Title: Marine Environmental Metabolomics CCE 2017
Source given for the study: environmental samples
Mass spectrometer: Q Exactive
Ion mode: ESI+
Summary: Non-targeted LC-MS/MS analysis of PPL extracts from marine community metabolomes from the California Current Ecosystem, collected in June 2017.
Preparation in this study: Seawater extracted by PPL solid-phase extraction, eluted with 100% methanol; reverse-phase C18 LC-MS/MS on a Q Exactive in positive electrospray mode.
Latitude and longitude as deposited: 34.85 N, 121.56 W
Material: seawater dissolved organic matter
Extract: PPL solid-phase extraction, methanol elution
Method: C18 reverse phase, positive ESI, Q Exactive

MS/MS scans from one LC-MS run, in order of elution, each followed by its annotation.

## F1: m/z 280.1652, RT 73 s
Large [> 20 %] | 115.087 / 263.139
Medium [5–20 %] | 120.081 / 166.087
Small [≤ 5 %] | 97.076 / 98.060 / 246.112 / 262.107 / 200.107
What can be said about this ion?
Ion C14H22N3O3+, likely [M+H]+ of C14H21N3O3; structure open. (p = 0.99).
Structure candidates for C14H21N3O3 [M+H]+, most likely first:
- 0.13 2-[[(2R)-2,5-diaminopentanoyl]amino]-3-phenylpropanoic acid, NCCCC(N)C(=O)NC(Cc1ccccc1)C(=O)O (in silico)
- 0.87 not listed

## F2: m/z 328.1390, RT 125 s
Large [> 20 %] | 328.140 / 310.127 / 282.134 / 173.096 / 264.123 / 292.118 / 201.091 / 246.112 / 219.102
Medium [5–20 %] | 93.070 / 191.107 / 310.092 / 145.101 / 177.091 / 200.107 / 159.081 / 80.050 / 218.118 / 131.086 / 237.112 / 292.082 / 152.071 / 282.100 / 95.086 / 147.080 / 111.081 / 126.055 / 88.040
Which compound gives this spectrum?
Ion C15H22NO7+, likely [M+H]+ of C15H21NO7; structure open. (p = 0.95)

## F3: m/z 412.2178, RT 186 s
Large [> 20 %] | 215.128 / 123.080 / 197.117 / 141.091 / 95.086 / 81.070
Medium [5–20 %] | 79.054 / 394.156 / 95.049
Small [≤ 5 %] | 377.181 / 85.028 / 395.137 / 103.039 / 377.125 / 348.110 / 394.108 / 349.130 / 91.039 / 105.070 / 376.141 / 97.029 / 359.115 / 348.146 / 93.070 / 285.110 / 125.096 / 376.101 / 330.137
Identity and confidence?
Composition C17H34NO10+; not identified further. (p = 0.99)

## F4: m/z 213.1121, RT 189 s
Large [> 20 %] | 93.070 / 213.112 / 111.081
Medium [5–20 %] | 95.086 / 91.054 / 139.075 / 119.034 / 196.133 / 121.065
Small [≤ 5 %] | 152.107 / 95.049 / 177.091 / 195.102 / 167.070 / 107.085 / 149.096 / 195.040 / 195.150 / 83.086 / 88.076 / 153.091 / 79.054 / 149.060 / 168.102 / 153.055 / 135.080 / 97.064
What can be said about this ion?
Composition C11H17O4+; not identified further. (p = 1.00)

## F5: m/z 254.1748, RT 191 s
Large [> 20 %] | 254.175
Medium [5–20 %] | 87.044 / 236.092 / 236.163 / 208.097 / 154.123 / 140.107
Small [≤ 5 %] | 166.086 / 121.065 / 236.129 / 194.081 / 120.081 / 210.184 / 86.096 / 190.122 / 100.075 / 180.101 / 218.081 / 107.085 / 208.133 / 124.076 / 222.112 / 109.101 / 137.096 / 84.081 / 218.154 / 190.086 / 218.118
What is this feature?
Composition C14H24NO3+; not identified further. (p = 0.97)

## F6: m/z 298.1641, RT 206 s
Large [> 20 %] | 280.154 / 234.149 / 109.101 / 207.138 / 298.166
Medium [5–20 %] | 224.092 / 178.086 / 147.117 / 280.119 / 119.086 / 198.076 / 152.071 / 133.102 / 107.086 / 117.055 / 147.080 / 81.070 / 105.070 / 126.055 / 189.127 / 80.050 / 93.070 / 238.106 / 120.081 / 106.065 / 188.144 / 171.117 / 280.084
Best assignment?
Composition C15H24NO5+; not identified further. (p = 1.00)

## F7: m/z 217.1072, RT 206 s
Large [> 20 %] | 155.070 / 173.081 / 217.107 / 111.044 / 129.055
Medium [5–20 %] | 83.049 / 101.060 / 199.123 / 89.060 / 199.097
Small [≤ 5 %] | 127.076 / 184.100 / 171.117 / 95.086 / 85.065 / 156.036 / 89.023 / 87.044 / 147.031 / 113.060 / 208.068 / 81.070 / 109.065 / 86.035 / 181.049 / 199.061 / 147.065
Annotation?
Composition C10H17O5+; not identified further. (p = 0.99)

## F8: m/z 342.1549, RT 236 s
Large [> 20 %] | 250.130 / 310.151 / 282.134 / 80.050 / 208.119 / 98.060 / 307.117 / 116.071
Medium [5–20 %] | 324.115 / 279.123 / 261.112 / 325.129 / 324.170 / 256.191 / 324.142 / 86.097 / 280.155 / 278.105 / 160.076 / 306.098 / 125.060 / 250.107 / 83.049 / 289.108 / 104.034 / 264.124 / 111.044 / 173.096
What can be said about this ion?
Composition C16H24NO7+; not identified further. (p = 0.99)

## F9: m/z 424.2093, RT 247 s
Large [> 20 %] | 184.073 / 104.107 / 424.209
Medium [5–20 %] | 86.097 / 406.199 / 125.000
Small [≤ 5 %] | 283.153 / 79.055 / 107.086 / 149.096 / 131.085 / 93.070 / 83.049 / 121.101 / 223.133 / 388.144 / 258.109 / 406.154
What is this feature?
Ion C18H35NO8P+, likely [M+H]+ of C18H34NO8P; structure open. Class: Glycerophospholipids. (p = 0.92)

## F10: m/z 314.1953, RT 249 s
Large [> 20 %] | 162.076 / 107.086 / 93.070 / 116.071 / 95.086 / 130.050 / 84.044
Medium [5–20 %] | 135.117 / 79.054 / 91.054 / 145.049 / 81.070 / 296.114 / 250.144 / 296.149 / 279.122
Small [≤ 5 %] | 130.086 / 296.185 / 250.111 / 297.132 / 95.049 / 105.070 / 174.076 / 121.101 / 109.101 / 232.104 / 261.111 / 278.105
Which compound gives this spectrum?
Ion C16H28NO5+, likely [M+H]+ of C16H27NO5; structure open. (p = 0.86)

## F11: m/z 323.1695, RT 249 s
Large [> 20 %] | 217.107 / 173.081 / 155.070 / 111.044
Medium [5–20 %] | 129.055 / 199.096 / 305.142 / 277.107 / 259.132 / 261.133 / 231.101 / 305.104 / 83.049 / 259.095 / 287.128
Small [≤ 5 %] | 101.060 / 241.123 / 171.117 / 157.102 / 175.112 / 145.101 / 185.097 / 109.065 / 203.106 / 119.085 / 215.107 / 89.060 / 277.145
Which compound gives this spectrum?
Composition C14H27O8+; not identified further. (p = 1.00)

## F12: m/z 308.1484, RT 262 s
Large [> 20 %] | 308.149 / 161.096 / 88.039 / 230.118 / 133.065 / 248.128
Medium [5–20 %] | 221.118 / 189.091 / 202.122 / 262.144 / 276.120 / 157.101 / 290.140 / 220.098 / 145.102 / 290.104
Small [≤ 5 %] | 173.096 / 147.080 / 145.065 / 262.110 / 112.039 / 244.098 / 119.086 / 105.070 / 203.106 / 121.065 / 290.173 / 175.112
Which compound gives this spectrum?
Composition C16H22NO5+; not identified further. Class: Carboxylic acids and derivatives. (p = 0.98)
